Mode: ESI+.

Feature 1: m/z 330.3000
    264.268 = 140 <C18H34N+ (loss of CH6O3)>
    278.253 = 43
    292.266 = 57
    294.279 = 999 <C19H36NO+ (loss of 2 H2O)>
    295.281 = 189
    312.289 = 292 <C19H38NO2+ (loss of H2O)>
    313.293 = 71
    330.301 = 367 <C19H40NO3+ (precursor)>
-> Ion C19H40NO3+, likely [M+H]+ of C19H39NO3; structure open. Estimated probability 0.94. Retention 305 s.

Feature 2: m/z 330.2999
    211.205 = 78 <C14H27O+>
    264.269 = 164 <C18H34N+ (loss of CH6O3)>
    292.261 = 50
    294.278 = 999 <C19H36NO+ (loss of 2 H2O)>
    295.283 = 162
    312.289 = 306 <C19H38NO2+ (loss of H2O)>
    313.298 = 75
    330.299 = 385 <C19H40NO3+ (precursor)>
-> Ion C19H40NO3+, likely [M+H]+ of C19H39NO3; structure open. Estimated probability 0.94. Retention 309 s.

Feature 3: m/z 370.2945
    121.066 = 303 <C8H9O+>
    132.067 = 221
    155.107 = 353 <C9H15O2+>
    243.161 = 210 <C13H23O4+>
    268.264 = 999 <C17H34NO+>
    269.256 = 310
    280.271 = 207
    352.285 = 553 <C21H38NO3+ (loss of H2O)>
    353.295 = 243
    370.295 = 210 <C21H40NO4+ (precursor)>
-> The ion is C21H40NO4+. Estimated probability 0.90. Retention 324 s.

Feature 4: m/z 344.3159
    225.219 = 41
    278.283 = 164 <C19H36N+ (loss of CH6O3)>
    279.288 = 50
    290.283 = 43 <C20H36N+ (loss of 3 H2O)>
    306.275 = 69
    308.294 = 999 <C20H38NO+ (loss of 2 H2O)>
    309.293 = 171
    326.305 = 217 <C20H40NO2+ (loss of H2O)>
    327.310 = 52
    344.315 = 258 <C20H42NO3+ (precursor)>
-> Ion C20H42NO3+, likely [M+H]+ of C20H41NO3; structure open. Estimated probability 0.97. Retention 327 s.

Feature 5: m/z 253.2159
    95.087 = 258 <C7H11+>
    109.100 = 227 <C8H13+>
    137.098 = 170
    161.134 = 209
    179.144 = 210 <C12H19O+ (loss of C4H10O)>
    193.186 = 272
    197.154 = 210 <C12H21O2+ (loss of C4H8)>
    212.172 = 170
    217.196 = 560 <C16H25+ (loss of 2 H2O)>
    235.206 = 999 <C16H27O+ (loss of H2O)>
-> The ion is C16H29O2+. Estimated probability 0.99. Retention 338 s.

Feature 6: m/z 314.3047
    149.059 = 45
    266.284 = 128 <C18H36N+ (loss of CH4O2)>
    296.292 = 999 <C19H38NO+ (loss of H2O)>
    297.300 = 208
    314.306 = 101 <C19H40NO2+ (precursor)>
-> Ion C19H40NO2+, likely [M+H]+ of C19H39NO2; structure open. Estimated probability 0.96. Retention 346 s.

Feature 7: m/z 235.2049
    111.116 = 146 <C8H15+>
    119.086 = 97 <C9H11+>
    121.103 = 155
    125.096 = 134 <C8H13O+>
    147.116 = 196 <C11H15+ (loss of C5H12O)>
    151.113 = 165 <C10H15O+ (loss of C6H12)>
    153.129 = 137
    217.195 = 324 <C16H25+ (loss of H2O)>
    231.085 = 123
    235.206 = 999 <C16H27O+ (precursor)>
-> The ion is C16H27O+. Estimated probability 1.00. Retention 348 s.

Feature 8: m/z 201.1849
    81.070 = 138 <C6H9+>
    85.064 = 50 <C5H9O+>
    95.085 = 101 <C7H11+>
    101.061 = 149 <C5H9O2+>
    109.101 = 164 <C8H13+ (loss of C4H12O2)>
    152.040 = 45
    157.045 = 53
    166.166 = 73
    183.105 = 67
    201.184 = 999 <C12H25O2+ (precursor)>
-> The ion is C12H25O2+. Estimated probability 0.97. Retention 372 s.

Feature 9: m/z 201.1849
    95.081 = 30
    101.059 = 90 <C5H9O2+>
    109.100 = 55 <C8H13+ (loss of C4H12O2)>
    131.107 = 41 <C7H15O2+ (loss of C5H10)>
    156.990 = 24
    174.181 = 55
    201.184 = 999 <C12H25O2+ (precursor)>
-> The ion is C12H25O2+. Estimated probability 0.94. Retention 373 s.
Possible structures for C12H24O2 [M+H]+ (probability): 2-ethyl-2-[(2S,3S)-3-methylhexan-2-yl]-1,3-dioxolane, CCCC(C)C(C)C1(CC)OCCO1 0.13 | 2-methylbutyl heptanoate, CCCCCCC(=O)OCC(C)CC 0.07 | Pentyl heptanoate, CCCCCCC(=O)OCCCCC 0.05 | not listed 0.75

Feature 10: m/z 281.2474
    83.085 = 133 <C6H11+>
    95.085 = 157 <C7H11+>
    97.102 = 164 <C7H13+>
    183.136 = 146
    219.211 = 160 <C16H27+ (loss of C2H6O2)>
    245.230 = 240
    263.236 = 999 <C18H31O+ (loss of H2O)>
    264.243 = 228
    279.195 = 250
    281.244 = 333 <C18H33O2+ (precursor)>
-> The ion is C18H33O2+. Estimated probability 1.00. Retention 376 s.

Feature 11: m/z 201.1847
    83.052 = 28
    89.060 = 50
    95.086 = 21 <C7H11+>
    103.075 = 89 <C5H11O2+ (loss of C7H14)>
    104.081 = 23
    109.103 = 16
    115.075 = 14 <C6H11O2+ (loss of C6H14)>
    123.114 = 11
    183.172 = 11
    201.185 = 999 <C12H25O2+ (precursor)>
-> Ion C12H25O2+, likely [M+H]+ of C12H24O2; structure open. Estimated probability 0.91. Retention 377 s.
Possible structures for C12H24O2 [M+H]+ (probability): Dodecanoic acid, CCCCCCCCCCCC(=O)O 0.25 | Ethyl decanoate, CCCCCCCCCC(=O)OCC 0.18 | not listed 0.57

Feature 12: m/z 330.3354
    109.100 = 60 <C8H13+>
    119.088 = 35
    217.198 = 30
    265.255 = 36
    282.317 = 131 <C19H40N+ (loss of CH4O2)>
    283.311 = 50
    312.323 = 591 <C20H42NO+ (loss of H2O)>
    313.326 = 123
    328.209 = 34
    330.336 = 999 <C20H44NO2+ (precursor)>
-> The ion is C20H44NO2+. Estimated probability 0.92. Retention 380 s.

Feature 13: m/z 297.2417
    99.085 = 101
    121.101 = 110 <C9H13+>
    147.121 = 110
    183.134 = 130
    184.141 = 143
    251.237 = 280 <C17H31O+ (loss of CH2O2)>
    257.248 = 212
    279.231 = 999 <C18H31O2+ (loss of H2O)>
    280.239 = 197
    297.243 = 960 <C18H33O3+ (precursor)>
-> The ion is C18H33O3+. Estimated probability 1.00. Retention 384 s.

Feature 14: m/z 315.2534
    121.102 = 214 <C9H13+>
    123.117 = 167 <C9H15+>
    135.117 = 211 <C10H15+>
    149.061 = 243
    205.195 = 881 <C15H25+>
    223.206 = 999 <C15H27O+ (loss of C3H8O3)>
    224.207 = 408
    241.217 = 308 <C15H29O2+ (loss of C3H6O2)>
    297.244 = 547 <C18H33O3+ (loss of H2O)>
    315.255 = 573 <C18H35O4+ (precursor)>
-> Ion C18H35O4+, likely [M+H]+ of C18H34O4; structure open. Class: Glycerolipids. Estimated probability 0.93. Retention 387 s.

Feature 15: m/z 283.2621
    83.088 = 222
    97.065 = 222 <C6H9O+>
    111.083 = 267
    139.111 = 254 <C9H15O+>
    213.185 = 217 <C13H25O2+ (loss of C5H10)>
    247.242 = 586 <C18H31+ (loss of 2 H2O)>
    264.244 = 215
    265.251 = 999 <C18H33O+ (loss of H2O)>
    267.232 = 241 <C17H31O2+ (loss of CH4)>
    283.263 = 354 <C18H35O2+ (precursor)>
-> The ion is C18H35O2+. Estimated probability 1.00. Retention 387 s.
Possible structures for C18H34O2 [M+H]+ (probability): 5-tetradecyloxolan-2-one, CCCCCCCCCCCCCCC1CCC(=O)O1 0.32 | not listed 0.68

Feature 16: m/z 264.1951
    137.046 = 48
    152.070 = 216 <C8H10NO2+>
    153.077 = 13
    229.195 = 11
    247.207 = 25
    264.196 = 999 <C16H26NO2+ (precursor)>
-> Ion C16H26NO2+, likely [M+H]+ of C16H25NO2; structure open. Estimated probability 0.98. Retention 403 s.
Possible structures for C16H25NO2 [M+H]+ (probability): 2-ethylhexyl 4-(methylamino)benzoate, CCCCC(CC)COC(=O)c1ccc(NC)cc1 0.30 | octan-2-yl 4-(methylamino)benzoate, CCCCCCC(C)OC(=O)c1ccc(NC)cc1 0.08 | not listed 0.62

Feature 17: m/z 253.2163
    83.085 = 106 <C6H11+>
    95.084 = 128
    97.100 = 164 <C7H13+>
    109.101 = 107 <C8H13+>
    111.117 = 168 <C8H15+>
    179.141 = 118
    217.194 = 330 <C16H25+ (loss of 2 H2O)>
    235.204 = 999 <C16H27O+ (loss of H2O)>
    236.209 = 250
    253.216 = 397 <C16H29O2+ (precursor)>
-> The ion is C16H29O2+. Estimated probability 0.99. Retention 407 s.

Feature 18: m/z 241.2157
    95.085 = 191 <C7H11+>
    99.117 = 133 <C7H15+>
    125.096 = 139 <C8H13O+>
    149.134 = 196
    153.129 = 164
    181.160 = 148 <C12H21O+ (loss of C3H8O)>
    205.194 = 689 <C15H25+ (loss of 2 H2O)>
    223.206 = 999 <C15H27O+ (loss of H2O)>
    224.208 = 205
    241.214 = 379 <C15H29O2+ (precursor)>
-> Ion C15H29O2+, likely [M+H]+ of C15H28O2; structure open. Estimated probability 0.91. Retention 410 s.

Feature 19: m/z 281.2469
    97.099 = 348
    109.100 = 658 <C8H13+>
    143.106 = 317 <C8H15O2+>
    155.139 = 299
    205.193 = 703
    217.200 = 623
    223.206 = 999 <C15H27O+ (loss of C3H6O)>
    235.204 = 602 <C16H27O+ (loss of C2H6O)>
    241.218 = 964 <C15H29O2+ (loss of C3H4)>
    245.225 = 567 <C18H29+ (loss of 2 H2O)>
-> The ion is C18H33O2+. Estimated probability 0.98. Retention 411 s.

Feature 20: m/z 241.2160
    97.064 = 115 <C6H9O+>
    129.090 = 135 <C7H13O2+>
    139.113 = 159
    149.133 = 140
    153.129 = 155
    167.145 = 129
    205.195 = 797 <C15H25+ (loss of 2 H2O)>
    206.199 = 174
    223.205 = 999 <C15H27O+ (loss of H2O)>
    241.216 = 708 <C15H29O2+ (precursor)>
-> Ion C15H29O2+, likely [M+H]+ of C15H28O2; structure open. Estimated probability 0.94. Retention 411 s.

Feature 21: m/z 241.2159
    121.101 = 95 <C9H13+>
    135.117 = 144
    139.112 = 100 <C9H15O+>
    143.107 = 104 <C8H15O2+ (loss of C7H14)>
    171.137 = 95 <C10H19O2+ (loss of C5H10)>
    205.195 = 786 <C15H25+ (loss of 2 H2O)>
    206.199 = 107
    223.205 = 999 <C15H27O+ (loss of H2O)>
    224.209 = 155
    241.216 = 563 <C15H29O2+ (precursor)>
-> The ion is C15H29O2+. May be an in-source fragment. Estimated probability 1.00. Retention 414 s.

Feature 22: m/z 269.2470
    211.206 = 526 <C14H27O+ (loss of C3H6O)>
    212.209 = 40
    229.216 = 999 <C14H29O2+ (loss of C3H4)>
    230.218 = 45
    233.227 = 46 <C17H29+ (loss of 2 H2O)>
    247.227 = 229
    251.237 = 78 <C17H31O+ (loss of H2O)>
-> The ion is C17H33O2+. Estimated probability 0.99. Retention 420 s.

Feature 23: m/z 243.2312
    95.086 = 156 <C7H11+>
    101.060 = 155 <C5H9O2+>
    103.076 = 119 <C5H11O2+>
    109.106 = 121
    111.115 = 100 <C8H15+>
    121.103 = 75
    151.150 = 63
    183.137 = 68
    195.137 = 61
    243.232 = 999 <C15H31O2+ (precursor)>
-> The ion is C15H31O2+. May be an in-source fragment. Estimated probability 0.95. Retention 430 s.

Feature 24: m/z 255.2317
    135.116 = 135 <C10H15+>
    153.128 = 159 <C10H17O+>
    167.143 = 135 <C11H19O+ (loss of C5H12O)>
    171.136 = 147
    185.154 = 140 <C11H21O2+ (loss of C5H10)>
    199.168 = 172 <C12H23O2+ (loss of C4H8)>
    219.210 = 715 <C16H27+ (loss of 2 H2O)>
    237.221 = 999 <C16H29O+ (loss of H2O)>
    238.225 = 164
    255.231 = 635 <C16H31O2+ (precursor)>
-> The ion is C16H31O2+. Estimated probability 1.00. Retention 431 s.

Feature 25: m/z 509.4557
    143.104 = 44
    163.148 = 54 <C12H19+>
    171.138 = 79 <C10H19O2+>
    219.210 = 282 <C16H27+>
    220.215 = 71
    237.221 = 708 <C16H29O+>
    238.223 = 144
    255.232 = 999 <C16H31O2+>
    256.234 = 186
    507.326 = 90
-> The ion is C32H61O4+. Estimated probability 1.00. Retention 433 s.

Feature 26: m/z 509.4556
    171.137 = 43 <C10H19O2+>
    219.210 = 139 <C16H27+>
    220.213 = 42
    237.221 = 553 <C16H29O+>
    238.227 = 105
    255.232 = 999 <C16H31O2+>
    256.236 = 160
    269.247 = 55 <C17H33O2+>
    507.331 = 44
-> The ion is C32H61O4+. Estimated probability 1.00. Retention 434 s.

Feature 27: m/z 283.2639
    97.101 = 136 <C7H13+>
    109.102 = 180 <C8H13+>
    135.117 = 143 <C10H15+>
    219.210 = 219 <C16H27+ (loss of C2H8O2)>
    225.222 = 141 <C15H29O+ (loss of C3H6O)>
    237.222 = 144 <C16H29O+ (loss of C2H6O)>
    243.232 = 999 <C15H31O2+ (loss of C3H4)>
    247.243 = 286 <C18H31+ (loss of 2 H2O)>
    261.238 = 196
    265.252 = 454 <C18H33O+ (loss of H2O)>
-> The ion is C18H35O2+. Estimated probability 1.00. Retention 435 s.

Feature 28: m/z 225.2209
    81.070 = 153 <C6H9+>
    95.085 = 999 <C7H11+>
    97.100 = 283 <C7H13+>
    109.101 = 763 <C8H13+>
    123.116 = 119 <C9H15+>
    125.134 = 215
    151.153 = 197
    207.215 = 103
    209.156 = 183
    225.219 = 235 <C15H29O+ (precursor)>
-> The ion is C15H29O+. Estimated probability 1.00. Retention 437 s.

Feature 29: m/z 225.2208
    81.070 = 251 <C6H9+>
    85.102 = 415 <C6H13+>
    86.105 = 110
    95.087 = 999 <C7H11+>
    109.100 = 476 <C8H13+>
    123.118 = 140 <C9H15+>
    137.133 = 206 <C10H17+ (loss of C5H12O)>
    166.168 = 115
    207.208 = 111
    225.219 = 691 <C15H29O+ (precursor)>
-> The ion is C15H29O+. Estimated probability 1.00. Retention 439 s.

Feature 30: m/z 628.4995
    89.059 = 47 <C4H9O2+>
    133.086 = 122 <C6H13O3+>
    177.113 = 102
    221.138 = 18 <C10H21O5+>
    285.280 = 19 <C18H37O2+>
    321.241 = 19 <C20H33O3+>
    567.444 = 38 <C30H63O9+ (loss of C2H7NO)>
    611.470 = 187 <C32H67O10+ (loss of NH3)>
    612.483 = 70
    628.499 = 999 <C32H70NO10+ (precursor)>
-> The ion is C32H70NO10+. Estimated probability 0.98. Retention 439 s.

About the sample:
Species: Homo sapiens
Mass spectrometer: maXis
Preparation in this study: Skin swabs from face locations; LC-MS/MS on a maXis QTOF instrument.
Run details: material: facial skin swab; time: day 14, 88 hours after use; treatment: Colgate facial cleanser
Project: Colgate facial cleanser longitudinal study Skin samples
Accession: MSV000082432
